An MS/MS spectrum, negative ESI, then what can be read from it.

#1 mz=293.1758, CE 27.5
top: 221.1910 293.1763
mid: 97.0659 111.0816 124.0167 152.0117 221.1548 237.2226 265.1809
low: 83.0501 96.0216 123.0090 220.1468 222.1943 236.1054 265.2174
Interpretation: [M-H]- of C17H26O4: Embelin, CCCCCCCCCCCC1=C(O)C(=O)C=C(O)C1=O, or an isomer much like it. Likely class: Organooxygen compounds.
Chance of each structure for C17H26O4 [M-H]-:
93% Embelin, CCCCCCCCCCCC1=C(O)C(=O)C=C(O)C1=O
7% not listed
Assigned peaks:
m/z 97.0659 C6H9O-
m/z 111.0816 C7H11O-
m/z 221.1548 C14H21O2- (loss of C3H4O2)
m/z 221.1910 C15H25O- (loss of C2O3)
m/z 265.1809 C16H25O3- (loss of CO)
m/z 293.1763 precursor

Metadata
Source given for the study: Ardisia japonica
Instrument: Q Exactive
Study: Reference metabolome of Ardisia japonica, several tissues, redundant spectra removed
